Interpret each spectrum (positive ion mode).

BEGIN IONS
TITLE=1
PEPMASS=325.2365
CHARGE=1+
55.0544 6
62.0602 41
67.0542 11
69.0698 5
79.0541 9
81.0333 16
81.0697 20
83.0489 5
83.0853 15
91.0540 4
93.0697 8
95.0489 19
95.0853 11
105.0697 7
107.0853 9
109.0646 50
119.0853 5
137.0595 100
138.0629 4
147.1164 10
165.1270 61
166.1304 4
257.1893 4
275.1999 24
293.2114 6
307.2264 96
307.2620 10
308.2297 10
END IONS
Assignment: Likely formula C19H32O4 ([M+H]+, ion C19H33O4+). (p = 0.93). Eluted at 6.6 min.
Peaks: 55.0544: C4H7+; 67.0542: C5H7+; 69.0698: C5H9+; 79.0541: C6H7+; 81.0333: C5H5O+; 81.0697: C6H9+; 83.0489: C5H7O+; 83.0853: C6H11+; 91.0540: C7H7+; 93.0697: C7H9+; 95.0489: C6H7O+; 95.0853: C7H11+; 105.0697: C8H9+; 107.0853: C8H11+; 109.0646: C7H9O+; 119.0853: C9H11+; 137.0595: C8H9O2+; 165.1270: C11H17O+; 275.1999: C18H27O2+ (CH6O2 lost); 293.2114: C18H29O3+ (CH4O lost); 307.2264: C19H31O3+ (H2O lost)

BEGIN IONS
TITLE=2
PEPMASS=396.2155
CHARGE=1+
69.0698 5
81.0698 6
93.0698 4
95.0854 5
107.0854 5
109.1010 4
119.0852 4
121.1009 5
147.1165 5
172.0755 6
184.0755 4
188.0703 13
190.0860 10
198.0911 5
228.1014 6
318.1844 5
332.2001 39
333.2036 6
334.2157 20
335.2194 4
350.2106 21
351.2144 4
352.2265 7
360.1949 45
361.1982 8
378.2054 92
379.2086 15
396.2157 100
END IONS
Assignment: Composition C24H30NO4+; not identified further. (p = 0.93). Eluted at 6.6 min.
Peaks: 69.0698: C5H9+; 81.0698: C6H9+; 93.0698: C7H9+; 95.0854: C7H11+; 107.0854: C8H11+; 109.1010: C8H13+; 119.0852: C9H11+; 172.0755: C11H10NO+; 184.0755: C12H10NO+; 188.0703: C11H10NO2+; 190.0860: C11H12NO2+; 198.0911: C13H12NO+; 228.1014: C14H14NO2+; 318.1844: C22H24NO+ (C2H6O3 lost); 332.2001: C23H26NO+ (CH2O2 + H2O lost); 334.2157: C23H28NO+ (CH2O3 lost); 350.2106: C23H28NO2+ (CH2O2 lost); 352.2265: C23H30NO2+ (CO2 lost); 360.1949: C24H26NO2+ (2 H2O lost); 378.2054: C24H28NO3+ (H2O lost); 396.2157: C24H30NO4+ (precursor)

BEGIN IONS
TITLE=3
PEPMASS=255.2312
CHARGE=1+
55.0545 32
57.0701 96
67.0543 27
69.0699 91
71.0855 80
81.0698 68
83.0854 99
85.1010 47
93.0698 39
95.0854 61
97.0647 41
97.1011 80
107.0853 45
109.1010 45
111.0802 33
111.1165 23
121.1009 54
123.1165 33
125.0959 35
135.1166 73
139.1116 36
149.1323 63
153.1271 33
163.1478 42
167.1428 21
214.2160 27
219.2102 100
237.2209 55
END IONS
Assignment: Composition C16H31O2+; not identified further. (p = 1.00). Eluted at 6.6 min.
Peaks: 55.0545: C4H7+; 57.0701: C4H9+; 67.0543: C5H7+; 69.0699: C5H9+; 71.0855: C5H11+; 81.0698: C6H9+; 83.0854: C6H11+; 85.1010: C6H13+; 93.0698: C7H9+; 95.0854: C7H11+; 97.0647: C6H9O+; 97.1011: C7H13+; 107.0853: C8H11+; 109.1010: C8H13+; 111.0802: C7H11O+; 111.1165: C8H15+; 123.1165: C9H15+; 125.0959: C8H13O+; 135.1166: C10H15+; 139.1116: C9H15O+; 153.1271: C10H17O+; 167.1428: C11H19O+ (C5H12O lost); 219.2102: C16H27+ (2 H2O lost); 237.2209: C16H29O+ (H2O lost)

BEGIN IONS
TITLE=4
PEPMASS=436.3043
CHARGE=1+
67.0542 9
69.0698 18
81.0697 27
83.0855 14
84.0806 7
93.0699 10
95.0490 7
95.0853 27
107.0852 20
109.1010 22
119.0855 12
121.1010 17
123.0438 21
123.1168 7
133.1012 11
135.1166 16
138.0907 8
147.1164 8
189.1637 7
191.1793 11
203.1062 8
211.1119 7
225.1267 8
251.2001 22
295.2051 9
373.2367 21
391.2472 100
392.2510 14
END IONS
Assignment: Best ion formula, uncertain: C25H42NO5+. (p = 0.77). Eluted at 6.6 min.
Peaks: 67.0542: C5H7+; 69.0698: C5H9+; 81.0697: C6H9+; 83.0855: C6H11+; 93.0699: C7H9+; 95.0490: C6H7O+; 95.0853: C7H11+; 107.0852: C8H11+; 109.1010: C8H13+; 119.0855: C9H11+; 123.0438: C7H7O2+; 123.1168: C9H15+; 135.1166: C10H15+; 189.1637: C14H21+; 191.1793: C14H23+; 203.1062: C13H15O2+; 211.1119: C15H15O+; 225.1267: C16H17O+; 251.2001: C16H27O2+; 373.2367: C23H33O4+ (C2H9NO lost); 391.2472: C23H35O5+ (C2H7N lost)

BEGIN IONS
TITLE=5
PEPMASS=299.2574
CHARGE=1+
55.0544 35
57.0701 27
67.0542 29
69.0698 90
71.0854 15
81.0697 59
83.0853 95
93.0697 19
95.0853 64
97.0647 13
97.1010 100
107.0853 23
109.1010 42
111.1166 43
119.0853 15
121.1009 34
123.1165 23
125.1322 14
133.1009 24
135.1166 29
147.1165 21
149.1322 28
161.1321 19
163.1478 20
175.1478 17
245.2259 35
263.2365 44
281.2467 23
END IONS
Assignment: Composition C18H35O3+; not identified further. (p = 1.00). Eluted at 6.6 min.
Peaks: 55.0544: C4H7+; 57.0701: C4H9+; 67.0542: C5H7+; 69.0698: C5H9+; 71.0854: C5H11+; 81.0697: C6H9+; 83.0853: C6H11+; 93.0697: C7H9+; 95.0853: C7H11+; 97.0647: C6H9O+; 97.1010: C7H13+; 107.0853: C8H11+; 109.1010: C8H13+; 111.1166: C8H15+; 119.0853: C9H11+; 123.1165: C9H15+; 125.1322: C9H17+; 135.1166: C10H15+; 149.1322: C11H17+; 161.1321: C12H17+; 163.1478: C12H19+; 245.2259: C18H29+ (3 H2O lost); 263.2365: C18H31O+ (2 H2O lost); 281.2467: C18H33O2+ (H2O lost)

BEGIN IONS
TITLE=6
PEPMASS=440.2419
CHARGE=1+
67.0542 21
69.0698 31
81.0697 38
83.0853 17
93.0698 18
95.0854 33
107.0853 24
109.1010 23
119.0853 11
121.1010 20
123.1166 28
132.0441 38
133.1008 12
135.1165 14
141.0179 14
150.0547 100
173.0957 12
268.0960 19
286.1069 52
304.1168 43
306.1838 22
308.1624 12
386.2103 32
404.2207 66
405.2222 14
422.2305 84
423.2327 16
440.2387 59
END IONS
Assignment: No confident match or formula. Eluted at 6.6 min.

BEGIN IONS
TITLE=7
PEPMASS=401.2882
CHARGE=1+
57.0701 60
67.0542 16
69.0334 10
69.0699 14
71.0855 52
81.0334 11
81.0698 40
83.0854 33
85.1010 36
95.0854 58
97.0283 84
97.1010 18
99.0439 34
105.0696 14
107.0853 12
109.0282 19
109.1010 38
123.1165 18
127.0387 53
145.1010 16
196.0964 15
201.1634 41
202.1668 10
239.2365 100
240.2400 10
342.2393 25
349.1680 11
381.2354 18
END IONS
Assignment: Composition C22H41O6+; not identified further. (p = 1.00). Eluted at 6.7 min.
Peaks: 57.0701: C4H9+; 67.0542: C5H7+; 69.0334: C4H5O+; 69.0699: C5H9+; 71.0855: C5H11+; 81.0334: C5H5O+; 81.0698: C6H9+; 83.0854: C6H11+; 85.1010: C6H13+; 95.0854: C7H11+; 97.0283: C5H5O2+; 97.1010: C7H13+; 99.0439: C5H7O2+; 105.0696: C8H9+; 107.0853: C8H11+; 109.0282: C6H5O2+; 109.1010: C8H13+; 123.1165: C9H15+; 127.0387: C6H7O3+; 145.1010: C11H13+; 201.1634: C15H21+; 239.2365: C16H31O+

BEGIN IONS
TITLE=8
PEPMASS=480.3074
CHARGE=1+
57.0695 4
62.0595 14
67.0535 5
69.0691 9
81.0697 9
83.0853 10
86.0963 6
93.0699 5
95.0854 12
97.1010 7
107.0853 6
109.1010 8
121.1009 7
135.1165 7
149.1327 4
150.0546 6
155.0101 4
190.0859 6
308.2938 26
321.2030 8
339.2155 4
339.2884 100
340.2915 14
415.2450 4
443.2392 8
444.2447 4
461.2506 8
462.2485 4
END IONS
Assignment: lysophosphatidylethanolamine; LPE 18:1; C23H46NO7P; [M+H]+. Eluted at 6.7 min.
Peaks: 62.0595: C2H8NO+; 67.0535: C5H7+; 69.0691: C5H9+; 81.0697: C6H9+; 83.0853: C6H11+; 93.0699: C7H9+; 95.0854: C7H11+; 97.1010: C7H13+; 107.0853: C8H11+; 109.1010: C8H13+; 135.1165: C10H15+; 150.0546: C8H8NO2+; 190.0859: C11H12NO2+; 308.2938: C20H38NO+; 339.2884: C21H39O3+

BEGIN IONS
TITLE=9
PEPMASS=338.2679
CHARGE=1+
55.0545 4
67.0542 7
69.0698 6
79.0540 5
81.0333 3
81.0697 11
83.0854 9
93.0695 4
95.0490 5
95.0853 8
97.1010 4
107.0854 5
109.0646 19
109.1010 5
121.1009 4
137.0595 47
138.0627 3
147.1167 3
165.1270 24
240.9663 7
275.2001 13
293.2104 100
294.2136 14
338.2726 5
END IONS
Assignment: Composition C20H36NO3+; not identified further. (p = 0.99). Eluted at 6.7 min.
Peaks: 67.0542: C5H7+; 69.0698: C5H9+; 79.0540: C6H7+; 81.0697: C6H9+; 83.0854: C6H11+; 93.0695: C7H9+; 95.0490: C6H7O+; 95.0853: C7H11+; 107.0854: C8H11+; 109.0646: C7H9O+; 109.1010: C8H13+; 137.0595: C8H9O2+; 165.1270: C11H17O+; 275.2001: C18H27O2+ (C2H9NO lost); 293.2104: C18H29O3+ (C2H7N lost)

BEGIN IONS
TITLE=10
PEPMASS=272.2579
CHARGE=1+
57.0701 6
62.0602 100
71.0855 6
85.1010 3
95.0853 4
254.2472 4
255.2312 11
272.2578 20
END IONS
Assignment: [M+H]+ of NAE 14:0, C16H33NO2 (rule-based lipid annotation). The spectrum gives chain length, not branching or attachment site. Eluted at 6.7 min.
Peaks: 57.0701: C4H9+; 62.0602: C2H8NO+; 71.0855: C5H11+; 95.0853: C7H11+; 255.2312: C16H31O2+ (NH3 lost); 272.2578: C16H34NO2+ (precursor)

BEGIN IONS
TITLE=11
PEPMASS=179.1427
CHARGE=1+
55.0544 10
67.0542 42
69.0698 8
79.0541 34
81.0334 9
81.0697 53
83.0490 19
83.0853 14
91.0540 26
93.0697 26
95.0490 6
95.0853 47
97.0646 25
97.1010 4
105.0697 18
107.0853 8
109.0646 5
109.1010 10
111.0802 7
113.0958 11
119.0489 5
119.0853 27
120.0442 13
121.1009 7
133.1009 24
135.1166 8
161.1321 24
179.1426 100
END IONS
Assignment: Composition C12H19O+; not identified further. (p = 1.00). Eluted at 6.7 min.
Peaks: 55.0544: C4H7+; 67.0542: C5H7+; 69.0698: C5H9+; 79.0541: C6H7+; 81.0334: C5H5O+ (C7H14 lost); 81.0697: C6H9+ (C6H10O lost); 83.0490: C5H7O+ (C7H12 lost); 83.0853: C6H11+ (C6H8O lost); 91.0540: C7H7+ (C5H12O lost); 93.0697: C7H9+ (C5H10O lost); 95.0490: C6H7O+ (C6H12 lost); 95.0853: C7H11+ (C5H8O lost); 97.0646: C6H9O+ (C6H10 lost); 97.1010: C7H13+ (C5H6O lost); 105.0697: C8H9+ (C4H10O lost); 107.0853: C8H11+ (C4H8O lost); 109.0646: C7H9O+ (C5H10 lost); 109.1010: C8H13+ (C4H6O lost); 111.0802: C7H11O+ (C5H8 lost); 113.0958: C7H13O+ (C5H6 lost); 119.0853: C9H11+ (C3H8O lost); 135.1166: C10H15+ (C2H4O lost); 161.1321: C12H17+ (H2O lost); 179.1426: C12H19O+ (precursor)

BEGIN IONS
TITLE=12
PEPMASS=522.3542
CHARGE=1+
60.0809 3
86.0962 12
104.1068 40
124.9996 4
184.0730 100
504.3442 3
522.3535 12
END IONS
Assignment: Fragments are those of a lysophosphatidylcholine. Mass fits LPC 18:1, C26H52NO7P, as [M+H]+. Eluted at 6.7 min.
Peaks: 86.0962: C5H12N+; 104.1068: C5H14NO+; 124.9996: C2H6O4P+; 184.0730: C5H15NO4P+; 522.3535: C26H53NO7P+ (precursor)

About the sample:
Organism: Alternaria
Instrument: Q Exactive
Study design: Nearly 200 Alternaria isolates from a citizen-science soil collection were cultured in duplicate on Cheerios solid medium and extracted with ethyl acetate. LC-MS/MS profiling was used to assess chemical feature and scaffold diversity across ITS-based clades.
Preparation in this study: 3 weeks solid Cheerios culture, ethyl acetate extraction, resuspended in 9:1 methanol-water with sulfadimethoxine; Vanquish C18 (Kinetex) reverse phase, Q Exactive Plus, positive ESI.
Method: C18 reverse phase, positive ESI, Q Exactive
Time: 3 weeks
Extract: ethyl acetate
Material: fungal culture extract
Data set: Chemical and Genetic Fungal Diversity
Keywords: LCMS, ALTERNARIA
